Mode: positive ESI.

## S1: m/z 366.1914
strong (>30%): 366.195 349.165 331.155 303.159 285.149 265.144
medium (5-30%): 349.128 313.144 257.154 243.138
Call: Fragments: 349.165 C19H25O6+, 331.155 C19H23O5+, 313.144 C19H21O4+, 303.159 C18H23O4+, 285.149 C18H21O3+, 265.144 C15H21O4+. The ion is C19H28NO6+. Confidence 1.00. Retention 6.6 min.

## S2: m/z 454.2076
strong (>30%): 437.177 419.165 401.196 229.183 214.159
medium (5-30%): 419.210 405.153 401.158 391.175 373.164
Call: Fragments: 373.164 C21H25O6+, 214.159 C15H20N+. The ion is C22H32NO9+. Confidence 0.99. Retention 6.6 min.

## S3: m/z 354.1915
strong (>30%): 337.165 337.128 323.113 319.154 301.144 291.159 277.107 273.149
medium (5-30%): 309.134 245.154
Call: Peaks explained: 337.165 C18H25O6+, 319.154 C18H23O5+. Ion C18H28NO6+, likely [M+NH4]+ of C18H24O6; structure open. Confidence 0.99. Retention 6.6 min.

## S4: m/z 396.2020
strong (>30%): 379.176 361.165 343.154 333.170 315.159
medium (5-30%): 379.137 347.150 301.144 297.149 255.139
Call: Assigned ions: 379.176 C20H27O7+, 361.165 C20H25O6+, 333.170 C19H25O5+, 315.159 C19H23O4+. Ion C20H30NO7+, likely [M+NH4]+ of C20H26O7; structure open. Confidence 0.98. Retention 6.6 min.

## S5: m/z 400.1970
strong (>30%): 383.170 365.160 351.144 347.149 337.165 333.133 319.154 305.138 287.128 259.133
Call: Ion C19H30NO8+, likely [M+NH4]+ of C19H26O8; structure open. Confidence 0.97. Retention 6.6 min.

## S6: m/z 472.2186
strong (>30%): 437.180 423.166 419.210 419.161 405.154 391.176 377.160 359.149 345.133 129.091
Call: Fragments: 437.180 C22H29O9+, 405.154 C21H25O8+, 391.176 C21H27O7+, 359.149 C20H23O6+. Ion C22H34NO10+, likely [M+NH4]+ of C22H30O10; structure open. Confidence 0.94. Retention 6.6 min.

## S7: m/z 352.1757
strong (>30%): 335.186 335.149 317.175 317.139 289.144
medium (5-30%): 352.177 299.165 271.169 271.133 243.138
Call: The ion is C18H26NO6+. Confidence 1.00. Retention 6.6 min.

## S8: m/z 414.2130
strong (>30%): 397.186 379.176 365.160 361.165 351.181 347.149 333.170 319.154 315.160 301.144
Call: Ion C20H32NO8+, likely [M+NH4]+ of C20H28O8; structure open. Confidence 0.95. Retention 6.6 min.

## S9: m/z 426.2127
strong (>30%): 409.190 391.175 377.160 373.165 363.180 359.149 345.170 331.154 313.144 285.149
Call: Ion C21H32NO8+, likely [M+NH4]+ of C21H28O8; structure open. Confidence 0.95. Retention 6.6 min.

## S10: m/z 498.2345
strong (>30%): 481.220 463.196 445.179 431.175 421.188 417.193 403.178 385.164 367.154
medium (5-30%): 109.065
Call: Fragments: 463.196 C24H31O9+, 367.154 C22H23O5+. The ion is C24H36NO10+. Confidence 1.00. Retention 6.6 min.

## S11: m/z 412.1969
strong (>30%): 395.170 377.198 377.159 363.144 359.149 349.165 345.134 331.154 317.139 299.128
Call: Fragments: 395.170 C20H27O8+, 377.159 C20H25O7+. Ion C20H30NO8+, likely [M+NH4]+ of C20H26O8; structure open. Confidence 0.95. Retention 6.6 min.

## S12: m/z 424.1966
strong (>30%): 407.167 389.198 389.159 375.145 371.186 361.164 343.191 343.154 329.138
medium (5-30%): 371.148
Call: Ion C21H30NO8+, likely [M+NH4]+ of C21H26O8; structure open. Confidence 0.94. Retention 6.6 min.

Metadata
Source given for the study: Ocean Environmental Samples
Acquired on: Q Exactive
Study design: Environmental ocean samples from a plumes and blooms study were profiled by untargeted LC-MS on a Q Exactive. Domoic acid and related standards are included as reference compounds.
Method: Q Exactive LC-MS
Title: 220420 PlumesBlooms EnvMetabOrbi
Repository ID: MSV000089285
